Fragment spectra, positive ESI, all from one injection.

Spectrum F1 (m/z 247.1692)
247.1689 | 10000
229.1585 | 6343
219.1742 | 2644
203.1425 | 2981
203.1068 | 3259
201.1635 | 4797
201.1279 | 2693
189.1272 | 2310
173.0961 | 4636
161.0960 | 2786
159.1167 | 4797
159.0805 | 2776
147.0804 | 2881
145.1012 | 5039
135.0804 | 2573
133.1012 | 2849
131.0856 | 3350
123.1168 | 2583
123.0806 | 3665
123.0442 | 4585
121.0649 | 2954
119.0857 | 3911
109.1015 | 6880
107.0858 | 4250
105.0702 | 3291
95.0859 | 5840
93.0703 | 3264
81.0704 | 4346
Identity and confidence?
Ion formula C16H23O2+; adduct and structure open. RT = 294 s.
Peaks: 247.1689 = precursor; 229.1585 = C16H21O+ (loss of H2O); 219.1742 = C15H23O+ (loss of CO); 203.1068 = C13H15O2+ (loss of C3H8); 201.1635 = C15H21+ (loss of CH2O2); 201.1279 = C14H17O+ (loss of C2H6O); 189.1272 = C13H17O+ (loss of C3H6O); 173.0961 = C12H13O+ (loss of C4H10O); 161.0960 = C11H13O+ (loss of C5H10O); 159.0805 = C11H11O+ (loss of C5H12O); 123.1168 = C9H15+ (loss of C7H8O2); 123.0442 = C7H7O2+ (loss of C9H16); 121.0649 = C8H9O+ (loss of C8H14O); 119.0857 = C9H11+ (loss of C7H12O2); 109.1015 = C8H13+ (loss of C8H10O2); 107.0858 = C8H11+ (loss of C8H12O2); 105.0702 = C8H9+ (loss of C8H14O2); 95.0859 = C7H11+ (loss of C9H12O2); 93.0703 = C7H9+ (loss of C9H14O2); 81.0704 = C6H9+ (loss of C10H14O2)

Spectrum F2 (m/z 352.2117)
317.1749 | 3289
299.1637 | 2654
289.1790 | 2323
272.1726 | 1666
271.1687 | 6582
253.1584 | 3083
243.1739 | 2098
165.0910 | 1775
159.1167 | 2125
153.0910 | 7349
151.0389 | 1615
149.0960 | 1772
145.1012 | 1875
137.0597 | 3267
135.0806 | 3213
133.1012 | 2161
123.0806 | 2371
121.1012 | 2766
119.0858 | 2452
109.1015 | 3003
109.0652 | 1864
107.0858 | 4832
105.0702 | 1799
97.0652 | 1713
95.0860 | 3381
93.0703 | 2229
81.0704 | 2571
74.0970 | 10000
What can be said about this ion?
Ion formula C19H30NO5+; adduct and structure open. RT = 294 s.
Peaks: 317.1749 = C19H25O4+ (loss of H2O + NH3); 253.1584 = C18H21O+ (loss of CH9NO4); 165.0910 = C10H13O2+ (loss of C9H17NO3); 153.0910 = C9H13O2+ (loss of C10H17NO3); 151.0389 = C8H7O3+; 137.0597 = C8H9O2+; 119.0858 = C9H11+; 109.1015 = C8H13+; 109.0652 = C7H9O+; 107.0858 = C8H11+; 105.0702 = C8H9+; 97.0652 = C6H9O+; 95.0860 = C7H11+; 93.0703 = C7H9+; 81.0704 = C6H9+

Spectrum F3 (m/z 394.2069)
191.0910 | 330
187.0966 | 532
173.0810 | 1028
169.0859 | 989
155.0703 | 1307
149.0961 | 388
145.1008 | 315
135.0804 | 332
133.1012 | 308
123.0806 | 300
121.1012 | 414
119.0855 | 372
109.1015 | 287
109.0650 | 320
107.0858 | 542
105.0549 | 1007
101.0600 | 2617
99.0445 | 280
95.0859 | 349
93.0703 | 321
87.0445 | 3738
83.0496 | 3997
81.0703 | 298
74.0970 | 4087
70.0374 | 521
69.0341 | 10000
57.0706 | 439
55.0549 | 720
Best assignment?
Ion formula C17H32NO9+; adduct and structure open. RT = 295 s.
Peaks: 187.0966 = C9H15O4+; 173.0810 = C8H13O4+; 169.0859 = C9H13O3+; 155.0703 = C8H11O3+; 107.0858 = C8H11+; 105.0549 = C4H9O3+; 101.0600 = C5H9O2+; 87.0445 = C4H7O2+; 83.0496 = C5H7O+; 69.0341 = C4H5O+; 57.0706 = C4H9+; 55.0549 = C4H7+

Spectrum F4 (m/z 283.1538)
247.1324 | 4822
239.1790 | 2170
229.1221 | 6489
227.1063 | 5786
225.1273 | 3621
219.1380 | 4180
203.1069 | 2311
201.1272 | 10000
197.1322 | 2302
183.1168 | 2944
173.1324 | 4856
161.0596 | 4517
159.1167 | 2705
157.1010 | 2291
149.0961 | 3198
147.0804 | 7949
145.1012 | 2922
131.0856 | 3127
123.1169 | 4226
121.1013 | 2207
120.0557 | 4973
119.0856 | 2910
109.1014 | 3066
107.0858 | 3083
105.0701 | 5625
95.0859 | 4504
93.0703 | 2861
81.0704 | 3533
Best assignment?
Ion C15H23O5+, likely [M+H]+ of C15H22O5; structure open. RT = 297 s.
Peaks: 229.1221 = C15H17O2+ (loss of 3 H2O); 219.1380 = C14H19O2+ (loss of CH2O2 + H2O); 203.1069 = C13H15O2+ (loss of C2H8O3); 201.1272 = C14H17O+ (loss of CH6O4); 183.1168 = C14H15+ (loss of CH8O5); 173.1324 = C13H17+ (loss of C2H6O5); 157.1010 = C12H13+ (loss of C3H10O5); 123.1169 = C9H15+ (loss of C6H8O5); 119.0856 = C9H11+ (loss of C6H12O5); 109.1014 = C8H13+ (loss of C7H10O5); 107.0858 = C8H11+ (loss of C7H12O5); 105.0701 = C8H9+ (loss of C7H14O5); 95.0859 = C7H11+ (loss of C8H12O5); 93.0703 = C7H9+ (loss of C8H14O5); 81.0704 = C6H9+

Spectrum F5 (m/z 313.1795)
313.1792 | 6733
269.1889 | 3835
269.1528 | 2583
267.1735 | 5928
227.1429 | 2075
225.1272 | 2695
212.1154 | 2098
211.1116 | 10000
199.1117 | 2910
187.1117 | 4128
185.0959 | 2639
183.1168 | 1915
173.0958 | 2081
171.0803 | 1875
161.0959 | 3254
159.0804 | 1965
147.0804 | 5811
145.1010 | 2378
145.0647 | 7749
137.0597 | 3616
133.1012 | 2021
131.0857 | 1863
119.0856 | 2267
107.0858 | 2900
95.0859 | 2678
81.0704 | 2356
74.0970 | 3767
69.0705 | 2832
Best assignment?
Ion formula C20H25O3+; adduct and structure open. RT = 297 s.
Peaks: 313.1792 = precursor; 227.1429 = C16H19O+ (loss of C4H6O2); 225.1272 = C16H17O+ (loss of C4H8O2); 211.1116 = C15H15O+ (loss of C5H10O2); 199.1117 = C14H15O+ (loss of C6H10O2); 187.1117 = C13H15O+ (loss of C7H10O2); 185.0959 = C13H13O+ (loss of C7H12O2); 183.1168 = C14H15+ (loss of C6H10O3); 173.0958 = C12H13O+ (loss of C8H12O2); 171.0803 = C12H11O+ (loss of C8H14O2); 161.0959 = C11H13O+ (loss of C9H12O2); 159.0804 = C11H11O+ (loss of C9H14O2); 145.0647 = C10H9O+ (loss of C10H16O2); 137.0597 = C8H9O2+ (loss of C12H16O); 119.0856 = C9H11+ (loss of C11H14O3); 107.0858 = C8H11+; 95.0859 = C7H11+; 81.0704 = C6H9+; 69.0705 = C5H9+

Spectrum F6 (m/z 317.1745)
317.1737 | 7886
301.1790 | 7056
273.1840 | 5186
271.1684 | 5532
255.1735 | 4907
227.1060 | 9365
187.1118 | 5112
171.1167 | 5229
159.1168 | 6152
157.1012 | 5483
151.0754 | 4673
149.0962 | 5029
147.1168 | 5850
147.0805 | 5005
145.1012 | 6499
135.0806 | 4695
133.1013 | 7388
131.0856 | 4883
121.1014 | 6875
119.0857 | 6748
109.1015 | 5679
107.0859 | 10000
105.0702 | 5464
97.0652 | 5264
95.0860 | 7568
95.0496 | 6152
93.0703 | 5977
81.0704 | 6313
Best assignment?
Ion formula C19H25O4+; adduct and structure open. May be an in-source fragment of F2. RT = 298 s.
Peaks: 317.1737 = precursor; 187.1118 = C13H15O+ (loss of C6H10O3); 171.1167 = C13H15+ (loss of C6H10O4); 157.1012 = C12H13+ (loss of C7H12O4); 151.0754 = C9H11O2+ (loss of C10H14O2); 147.1168 = C11H15+ (loss of C8H10O4); 119.0857 = C9H11+ (loss of C10H14O4); 109.1015 = C8H13+; 107.0859 = C8H11+; 105.0702 = C8H9+; 97.0652 = C6H9O+; 95.0860 = C7H11+; 95.0496 = C6H7O+; 93.0703 = C7H9+; 81.0704 = C6H9+

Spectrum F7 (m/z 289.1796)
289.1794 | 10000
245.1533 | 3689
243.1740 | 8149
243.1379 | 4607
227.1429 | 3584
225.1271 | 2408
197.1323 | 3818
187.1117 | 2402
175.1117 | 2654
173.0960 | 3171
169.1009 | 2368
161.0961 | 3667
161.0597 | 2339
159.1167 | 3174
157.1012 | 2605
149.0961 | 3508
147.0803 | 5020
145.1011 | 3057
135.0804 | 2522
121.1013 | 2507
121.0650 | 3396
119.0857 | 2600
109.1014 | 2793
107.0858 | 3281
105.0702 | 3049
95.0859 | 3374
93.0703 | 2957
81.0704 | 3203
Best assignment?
Ion formula C18H25O3+; adduct and structure open. RT = 299 s.
Peaks: 289.1794 = precursor; 245.1533 = C16H21O2+ (loss of C2H4O); 243.1740 = C17H23O+ (loss of CH2O2); 243.1379 = C16H19O2+ (loss of C2H6O); 227.1429 = C16H19O+ (loss of C2H6O2); 225.1271 = C16H17O+ (loss of C2H8O2); 197.1323 = C15H17+ (loss of C3H8O3); 187.1117 = C13H15O+ (loss of C5H10O2); 175.1117 = C12H15O+ (loss of C6H10O2); 173.0960 = C12H13O+ (loss of C6H12O2); 169.1009 = C13H13+ (loss of C5H12O3); 161.0961 = C11H13O+ (loss of C7H12O2); 161.0597 = C10H9O2+ (loss of C8H16O); 157.1012 = C12H13+ (loss of C6H12O3); 121.0650 = C8H9O+ (loss of C10H16O2); 119.0857 = C9H11+ (loss of C9H14O3); 109.1014 = C8H13+ (loss of C10H12O3); 107.0858 = C8H11+ (loss of C10H14O3); 105.0702 = C8H9+ (loss of C10H16O3); 95.0859 = C7H11+ (loss of C11H14O3); 93.0703 = C7H9+ (loss of C11H16O3); 81.0704 = C6H9+

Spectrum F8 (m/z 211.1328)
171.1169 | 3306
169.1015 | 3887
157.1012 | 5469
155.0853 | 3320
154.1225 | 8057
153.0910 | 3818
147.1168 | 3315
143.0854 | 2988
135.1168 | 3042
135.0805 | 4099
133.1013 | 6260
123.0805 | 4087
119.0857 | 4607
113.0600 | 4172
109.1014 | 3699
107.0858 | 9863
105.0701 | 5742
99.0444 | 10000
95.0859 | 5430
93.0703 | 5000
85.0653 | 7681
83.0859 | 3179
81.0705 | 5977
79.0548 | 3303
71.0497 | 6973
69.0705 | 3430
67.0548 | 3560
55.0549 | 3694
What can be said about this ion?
Ion formula C12H19O3+; adduct and structure open. RT = 300 s.
Peaks: 157.1012 = C12H13+ (loss of 3 H2O); 153.0910 = C9H13O2+ (loss of C3H6O); 147.1168 = C11H15+ (loss of CH2O2 + H2O); 143.0854 = C11H11+ (loss of CH8O3); 135.1168 = C10H15+ (loss of C2H4O3); 119.0857 = C9H11+ (loss of C3H8O3); 113.0600 = C6H9O2+ (loss of C6H10O); 109.1014 = C8H13+ (loss of C4H6O3); 107.0858 = C8H11+ (loss of C4H8O3); 105.0701 = C8H9+ (loss of C4H10O3); 99.0444 = C5H7O2+ (loss of C7H12O); 95.0859 = C7H11+ (loss of C5H8O3); 93.0703 = C7H9+ (loss of C5H10O3); 85.0653 = C5H9O+ (loss of C7H10O2); 83.0859 = C6H11+ (loss of C6H8O3); 81.0705 = C6H9+ (loss of C6H10O3); 79.0548 = C6H7+ (loss of C6H12O3); 71.0497 = C4H7O+ (loss of C8H12O2); 69.0705 = C5H9+ (loss of C7H10O3); 67.0548 = C5H7+ (loss of C7H12O3); 55.0549 = C4H7+ (loss of C8H12O3)

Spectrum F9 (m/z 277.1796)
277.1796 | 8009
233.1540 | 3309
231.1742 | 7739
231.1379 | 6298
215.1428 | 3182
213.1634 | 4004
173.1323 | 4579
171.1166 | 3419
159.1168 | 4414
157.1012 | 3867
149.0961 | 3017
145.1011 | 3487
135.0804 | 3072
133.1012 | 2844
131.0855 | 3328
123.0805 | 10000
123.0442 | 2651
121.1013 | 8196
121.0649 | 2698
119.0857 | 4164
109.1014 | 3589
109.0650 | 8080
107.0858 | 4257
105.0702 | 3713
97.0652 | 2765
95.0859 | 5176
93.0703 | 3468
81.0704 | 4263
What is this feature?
Ion formula C17H25O3+; adduct and structure open. RT = 301 s.
Peaks: 277.1796 = precursor; 233.1540 = C15H21O2+ (loss of C2H4O); 231.1742 = C16H23O+ (loss of CH2O2); 231.1379 = C15H19O2+ (loss of C2H6O); 215.1428 = C15H19O+ (loss of C2H6O2); 213.1634 = C16H21+ (loss of CH2O2 + H2O); 173.1323 = C13H17+ (loss of C4H8O3); 171.1166 = C13H15+ (loss of C4H10O3); 157.1012 = C12H13+ (loss of C5H12O3); 123.0442 = C7H7O2+ (loss of C10H18O); 121.0649 = C8H9O+ (loss of C9H16O2); 119.0857 = C9H11+ (loss of C8H14O3); 109.1014 = C8H13+ (loss of C9H12O3); 109.0650 = C7H9O+ (loss of C10H16O2); 107.0858 = C8H11+ (loss of C9H14O3); 105.0702 = C8H9+ (loss of C9H16O3); 97.0652 = C6H9O+ (loss of C11H16O2); 95.0859 = C7H11+ (loss of C10H14O3); 93.0703 = C7H9+ (loss of C10H16O3); 81.0704 = C6H9+ (loss of C11H16O3)

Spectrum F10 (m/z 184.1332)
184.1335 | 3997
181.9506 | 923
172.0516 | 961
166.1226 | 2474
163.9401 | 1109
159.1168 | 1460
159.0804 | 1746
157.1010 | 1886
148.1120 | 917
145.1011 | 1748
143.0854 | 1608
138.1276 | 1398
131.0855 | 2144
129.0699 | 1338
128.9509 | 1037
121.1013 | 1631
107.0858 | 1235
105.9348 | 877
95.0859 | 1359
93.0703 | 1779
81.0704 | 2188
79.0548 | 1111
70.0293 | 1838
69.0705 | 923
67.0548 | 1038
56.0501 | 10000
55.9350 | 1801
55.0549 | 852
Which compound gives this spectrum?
Ion formula C10H18NO2+; adduct and structure open. RT = 301 s.
Peaks: 184.1335 = precursor; 166.1226 = C10H16NO+ (loss of H2O); 148.1120 = C10H14N+ (loss of 2 H2O); 138.1276 = C9H16N+ (loss of CH2O2); 107.0858 = C8H11+ (loss of C2H7NO2); 95.0859 = C7H11+ (loss of C3H7NO2); 93.0703 = C7H9+ (loss of C3H9NO2); 81.0704 = C6H9+ (loss of C4H9NO2); 79.0548 = C6H7+ (loss of C4H11NO2); 70.0293 = C3H4NO+ (loss of C7H14O); 69.0705 = C5H9+ (loss of C5H9NO2); 67.0548 = C5H7+ (loss of C5H11NO2); 56.0501 = C3H6N+ (loss of C7H12O2); 55.0549 = C4H7+ (loss of C6H11NO2)

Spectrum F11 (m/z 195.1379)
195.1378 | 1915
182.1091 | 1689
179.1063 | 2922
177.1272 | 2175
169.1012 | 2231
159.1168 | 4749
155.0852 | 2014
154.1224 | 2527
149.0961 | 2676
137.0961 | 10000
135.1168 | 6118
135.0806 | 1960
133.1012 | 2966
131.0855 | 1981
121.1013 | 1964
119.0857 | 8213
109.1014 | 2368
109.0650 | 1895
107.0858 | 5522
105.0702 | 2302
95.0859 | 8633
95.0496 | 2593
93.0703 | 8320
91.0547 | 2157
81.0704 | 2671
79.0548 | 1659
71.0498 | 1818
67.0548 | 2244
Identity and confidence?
Ion formula C12H19O2+; adduct and structure open. RT = 302 s.
Peaks: 195.1378 = precursor; 179.1063 = C11H15O2+ (loss of CH4); 177.1272 = C12H17O+ (loss of H2O); 137.0961 = C9H13O+ (loss of C3H6O); 135.1168 = C10H15+ (loss of C2H4O2); 119.0857 = C9H11+ (loss of C3H8O2); 109.1014 = C8H13+ (loss of C4H6O2); 109.0650 = C7H9O+ (loss of C5H10O); 107.0858 = C8H11+ (loss of C4H8O2); 105.0702 = C8H9+ (loss of C4H10O2); 95.0859 = C7H11+ (loss of C5H8O2); 95.0496 = C6H7O+ (loss of C6H12O); 93.0703 = C7H9+ (loss of C5H10O2); 91.0547 = C7H7+ (loss of C5H12O2); 81.0704 = C6H9+ (loss of C6H10O2); 79.0548 = C6H7+ (loss of C6H12O2); 71.0498 = C4H7O+ (loss of C8H12O); 67.0548 = C5H7+ (loss of C7H12O2)

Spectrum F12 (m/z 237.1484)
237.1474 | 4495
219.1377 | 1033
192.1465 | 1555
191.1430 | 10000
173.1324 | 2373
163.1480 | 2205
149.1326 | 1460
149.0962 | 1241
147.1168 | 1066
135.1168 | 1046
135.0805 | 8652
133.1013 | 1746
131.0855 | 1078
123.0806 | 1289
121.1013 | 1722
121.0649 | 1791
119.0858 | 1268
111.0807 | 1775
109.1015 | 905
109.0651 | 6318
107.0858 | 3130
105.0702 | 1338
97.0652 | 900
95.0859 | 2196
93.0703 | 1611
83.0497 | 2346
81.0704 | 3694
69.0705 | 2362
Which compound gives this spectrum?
Ion C14H21O3+, likely [M+H]+ of C14H20O3; structure open. RT = 303 s.
Peaks: 237.1474 = precursor; 219.1377 = C14H19O2+ (loss of H2O); 191.1430 = C13H19O+ (loss of CH2O2); 173.1324 = C13H17+ (loss of CH2O2 + H2O); 163.1480 = C12H19+ (loss of C2H2O3); 149.1326 = C11H17+ (loss of C3H4O3); 147.1168 = C11H15+ (loss of C3H6O3); 135.1168 = C10H15+ (loss of C4H6O3); 121.0649 = C8H9O+ (loss of C6H12O2); 119.0858 = C9H11+ (loss of C5H10O3); 111.0807 = C7H11O+ (loss of C7H10O2); 109.1015 = C8H13+ (loss of C6H8O3); 109.0651 = C7H9O+ (loss of C7H12O2); 107.0858 = C8H11+ (loss of C6H10O3); 105.0702 = C8H9+ (loss of C6H12O3); 97.0652 = C6H9O+ (loss of C8H12O2); 95.0859 = C7H11+ (loss of C7H10O3); 93.0703 = C7H9+ (loss of C7H12O3); 83.0497 = C5H7O+ (loss of C9H14O2); 81.0704 = C6H9+ (loss of C8H12O3); 69.0705 = C5H9+ (loss of C9H12O3)

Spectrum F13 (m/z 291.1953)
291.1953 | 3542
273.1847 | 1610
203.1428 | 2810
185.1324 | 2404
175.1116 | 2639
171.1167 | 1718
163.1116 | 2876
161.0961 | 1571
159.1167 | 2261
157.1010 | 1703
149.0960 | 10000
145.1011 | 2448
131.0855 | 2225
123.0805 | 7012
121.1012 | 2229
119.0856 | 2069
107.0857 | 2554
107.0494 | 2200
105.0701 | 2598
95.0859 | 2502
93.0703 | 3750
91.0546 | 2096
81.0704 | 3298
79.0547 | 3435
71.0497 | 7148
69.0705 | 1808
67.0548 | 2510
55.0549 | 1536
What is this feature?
Ion formula C18H27O3+; adduct and structure open. RT = 304 s.
Peaks: 291.1953 = precursor; 273.1847 = C18H25O2+ (loss of H2O); 203.1428 = C14H19O+ (loss of C4H8O2); 185.1324 = C14H17+ (loss of C4H10O3); 175.1116 = C12H15O+ (loss of C6H12O2); 171.1167 = C13H15+ (loss of C5H12O3); 163.1116 = C11H15O+ (loss of C7H12O2); 161.0961 = C11H13O+ (loss of C7H14O2); 157.1010 = C12H13+ (loss of C6H14O3); 119.0856 = C9H11+ (loss of C9H16O3); 107.0857 = C8H11+ (loss of C10H16O3); 107.0494 = C7H7O+ (loss of C11H20O2); 105.0701 = C8H9+ (loss of C10H18O3); 95.0859 = C7H11+ (loss of C11H16O3); 93.0703 = C7H9+ (loss of C11H18O3); 91.0546 = C7H7+; 81.0704 = C6H9+; 79.0547 = C6H7+; 71.0497 = C4H7O+; 69.0705 = C5H9+; 67.0548 = C5H7+; 55.0549 = C4H7+

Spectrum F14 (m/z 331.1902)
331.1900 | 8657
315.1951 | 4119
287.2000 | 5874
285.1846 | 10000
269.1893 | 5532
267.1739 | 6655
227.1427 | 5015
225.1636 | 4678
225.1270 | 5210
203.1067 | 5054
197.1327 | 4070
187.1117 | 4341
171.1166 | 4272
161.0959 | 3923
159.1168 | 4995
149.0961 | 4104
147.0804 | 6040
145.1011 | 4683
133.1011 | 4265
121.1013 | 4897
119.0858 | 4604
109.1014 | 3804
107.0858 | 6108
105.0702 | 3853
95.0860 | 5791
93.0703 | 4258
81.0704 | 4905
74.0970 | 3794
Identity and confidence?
Ion formula C20H27O4+; adduct and structure open. RT = 304 s.
Peaks: 331.1900 = precursor; 285.1846 = C19H25O2+ (loss of CH2O2); 227.1427 = C16H19O+ (loss of C4H8O3); 225.1636 = C17H21+ (loss of C3H6O4); 225.1270 = C16H17O+ (loss of C4H10O3); 203.1067 = C13H15O2+ (loss of C7H12O2); 197.1327 = C15H17+ (loss of C5H10O4); 187.1117 = C13H15O+ (loss of C7H12O3); 171.1166 = C13H15+ (loss of C7H12O4); 161.0959 = C11H13O+ (loss of C9H14O3); 119.0858 = C9H11+; 109.1014 = C8H13+; 107.0858 = C8H11+; 105.0702 = C8H9+; 95.0860 = C7H11+; 93.0703 = C7H9+; 81.0704 = C6H9+

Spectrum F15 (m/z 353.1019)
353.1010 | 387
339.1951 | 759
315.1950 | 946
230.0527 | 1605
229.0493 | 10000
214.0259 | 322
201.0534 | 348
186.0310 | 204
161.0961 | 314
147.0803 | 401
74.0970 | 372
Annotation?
No annotation. RT = 305 s

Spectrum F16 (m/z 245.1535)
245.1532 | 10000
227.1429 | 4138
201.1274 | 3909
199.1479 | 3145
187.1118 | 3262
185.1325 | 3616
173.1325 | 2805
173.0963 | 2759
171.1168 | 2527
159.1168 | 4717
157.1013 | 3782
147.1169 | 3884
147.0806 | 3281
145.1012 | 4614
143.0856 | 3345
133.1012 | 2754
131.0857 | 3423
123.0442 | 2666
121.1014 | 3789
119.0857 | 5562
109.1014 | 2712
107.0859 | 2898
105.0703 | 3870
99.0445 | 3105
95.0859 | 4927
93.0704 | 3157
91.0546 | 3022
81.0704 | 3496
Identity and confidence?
Ion formula C16H21O2+; adduct and structure open. RT = 307 s.
Peaks: 245.1532 = precursor; 227.1429 = C16H19O+ (loss of H2O); 201.1274 = C14H17O+ (loss of C2H4O); 199.1479 = C15H19+ (loss of CH2O2); 187.1118 = C13H15O+ (loss of C3H6O); 185.1325 = C14H17+ (loss of C2H4O2); 173.1325 = C13H17+ (loss of C3H4O2); 173.0963 = C12H13O+ (loss of C4H8O); 171.1168 = C13H15+ (loss of C3H6O2); 157.1013 = C12H13+ (loss of C4H8O2); 147.1169 = C11H15+ (loss of C5H6O2); 143.0856 = C11H11+ (loss of C5H10O2); 123.0442 = C7H7O2+ (loss of C9H14); 119.0857 = C9H11+ (loss of C7H10O2); 109.1014 = C8H13+ (loss of C8H8O2); 107.0859 = C8H11+ (loss of C8H10O2); 105.0703 = C8H9+ (loss of C8H12O2); 99.0445 = C5H7O2+ (loss of C11H14); 95.0859 = C7H11+ (loss of C9H10O2); 93.0704 = C7H9+ (loss of C9H12O2); 91.0546 = C7H7+ (loss of C9H14O2); 81.0704 = C6H9+ (loss of C10H12O2)

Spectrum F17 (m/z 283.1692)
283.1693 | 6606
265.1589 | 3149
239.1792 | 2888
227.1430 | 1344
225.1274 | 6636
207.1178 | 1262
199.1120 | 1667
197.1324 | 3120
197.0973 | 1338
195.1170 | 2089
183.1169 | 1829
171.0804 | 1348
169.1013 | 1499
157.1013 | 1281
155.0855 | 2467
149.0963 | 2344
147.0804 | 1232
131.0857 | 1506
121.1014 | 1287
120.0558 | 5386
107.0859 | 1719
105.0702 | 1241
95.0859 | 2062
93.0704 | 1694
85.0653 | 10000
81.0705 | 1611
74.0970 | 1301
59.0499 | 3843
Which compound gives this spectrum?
Ion formula C19H23O2+; adduct and structure open. RT = 309 s.
Peaks: 283.1693 = precursor; 265.1589 = C19H21O+ (loss of H2O); 239.1792 = C18H23+ (loss of CO2); 227.1430 = C16H19O+ (loss of C3H4O); 225.1274 = C16H17O+ (loss of C3H6O); 207.1178 = C16H15+ (loss of C3H8O2); 199.1120 = C14H15O+ (loss of C5H8O); 197.1324 = C15H17+ (loss of C4H6O2); 197.0973 = C14H13O+ (loss of C5H10O); 195.1170 = C15H15+ (loss of C4H8O2); 183.1169 = C14H15+ (loss of C5H8O2); 171.0804 = C12H11O+ (loss of C7H12O); 169.1013 = C13H13+ (loss of C6H10O2); 157.1013 = C12H13+ (loss of C7H10O2); 155.0855 = C12H11+ (loss of C7H12O2); 107.0859 = C8H11+ (loss of C11H12O2); 105.0702 = C8H9+ (loss of C11H14O2); 95.0859 = C7H11+ (loss of C12H12O2); 93.0704 = C7H9+ (loss of C12H14O2); 85.0653 = C5H9O+ (loss of C14H14O); 81.0705 = C6H9+; 59.0499 = C3H7O+

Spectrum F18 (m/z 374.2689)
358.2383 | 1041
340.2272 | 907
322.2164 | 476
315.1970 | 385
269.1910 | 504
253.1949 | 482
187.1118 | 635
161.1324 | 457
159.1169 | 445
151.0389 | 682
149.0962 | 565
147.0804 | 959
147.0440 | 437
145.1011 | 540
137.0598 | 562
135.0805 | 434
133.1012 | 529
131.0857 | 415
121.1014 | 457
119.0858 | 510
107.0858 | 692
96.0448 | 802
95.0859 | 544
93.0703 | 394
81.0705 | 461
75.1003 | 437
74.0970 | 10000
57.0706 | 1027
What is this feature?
Ion C23H36NO3+, likely [M+H]+ of C23H35NO3; structure open. RT = 310 s.
Peaks: 358.2383 = C22H32NO3+ (loss of CH4); 340.2272 = C22H30NO2+ (loss of CH6O); 322.2164 = C22H28NO+ (loss of CH8O2); 269.1910 = C19H25O+ (loss of C4H11NO2); 253.1949 = C19H25+ (loss of C4H11NO3); 187.1118 = C13H15O+ (loss of C10H21NO2); 161.1324 = C12H17+; 151.0389 = C8H7O3+; 147.0440 = C9H7O2+; 137.0598 = C8H9O2+; 119.0858 = C9H11+; 107.0858 = C8H11+; 96.0448 = C5H6NO+; 95.0859 = C7H11+; 81.0705 = C6H9+; 74.0970 = C4H12N+; 57.0706 = C4H9+
Chance of each structure for C23H35NO3 [M+H]+: CC(C)CNC(=O)C1CCC2C3CCC4OC(=O)C=CC4(C)C3CCC12C (0.08); CC(C)(C)NC(=O)C1CCC2C3CCC4OC(=O)C=CC4(C)C3CCC12C (0.04); none of these (0.88)

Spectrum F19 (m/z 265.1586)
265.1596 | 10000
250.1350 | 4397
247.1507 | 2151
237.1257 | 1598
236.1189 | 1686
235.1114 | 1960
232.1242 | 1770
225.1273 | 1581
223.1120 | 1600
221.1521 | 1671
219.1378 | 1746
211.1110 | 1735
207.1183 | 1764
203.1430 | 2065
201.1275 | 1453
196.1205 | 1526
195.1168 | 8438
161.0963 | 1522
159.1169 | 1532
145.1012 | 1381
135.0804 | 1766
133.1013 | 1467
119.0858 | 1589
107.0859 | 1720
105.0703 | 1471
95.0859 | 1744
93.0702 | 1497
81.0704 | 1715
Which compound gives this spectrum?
Ion formula C19H21O+; adduct and structure open. RT = 310 s.
Peaks: 265.1596 = precursor; 250.1350 = C18H18O+•; 235.1114 = C17H15O+ (loss of C2H6); 232.1242 = C18H16+•; 225.1273 = C16H17O+ (loss of C3H4); 223.1120 = C16H15O+ (loss of C3H6); 201.1275 = C14H17O+ (loss of C5H4); 195.1168 = C15H15+ (loss of C4H6O); 161.0963 = C11H13O+ (loss of C8H8); 119.0858 = C9H11+ (loss of C10H10O); 107.0859 = C8H11+ (loss of C11H10O); 105.0703 = C8H9+ (loss of C11H12O); 95.0859 = C7H11+ (loss of C12H10O); 93.0702 = C7H9+ (loss of C12H12O); 81.0704 = C6H9+ (loss of C13H12O)

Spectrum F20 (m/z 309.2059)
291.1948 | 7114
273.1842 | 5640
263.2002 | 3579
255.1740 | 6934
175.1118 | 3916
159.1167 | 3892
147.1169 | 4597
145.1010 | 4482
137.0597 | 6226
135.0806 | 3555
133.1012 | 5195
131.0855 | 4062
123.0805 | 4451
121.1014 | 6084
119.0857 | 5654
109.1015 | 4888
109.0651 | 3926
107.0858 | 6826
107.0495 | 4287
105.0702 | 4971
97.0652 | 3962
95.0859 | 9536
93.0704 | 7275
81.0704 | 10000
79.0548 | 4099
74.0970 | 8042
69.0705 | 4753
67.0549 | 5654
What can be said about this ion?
Ion formula C18H29O4+; adduct and structure open. RT = 312 s.
Peaks: 263.2002 = C17H27O2+ (loss of CH2O2); 255.1740 = C18H23O+ (loss of 3 H2O); 175.1118 = C12H15O+ (loss of C6H14O3); 147.1169 = C11H15+ (loss of C7H14O4); 137.0597 = C8H9O2+ (loss of C10H20O2); 119.0857 = C9H11+ (loss of C9H18O4); 109.1015 = C8H13+; 109.0651 = C7H9O+; 107.0858 = C8H11+; 107.0495 = C7H7O+; 105.0702 = C8H9+; 97.0652 = C6H9O+; 95.0859 = C7H11+; 93.0704 = C7H9+; 81.0704 = C6H9+; 79.0548 = C6H7+; 69.0705 = C5H9+; 67.0549 = C5H7+

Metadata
Source given for the study: environmental samples
Instrument: Q Exactive HF
Preparation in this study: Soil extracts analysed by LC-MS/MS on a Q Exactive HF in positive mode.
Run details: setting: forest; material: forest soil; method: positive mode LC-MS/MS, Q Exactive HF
Project: Tuebingen Forest Soil Meta-Metabolome
Tags: Soil, Meta-Metabolome
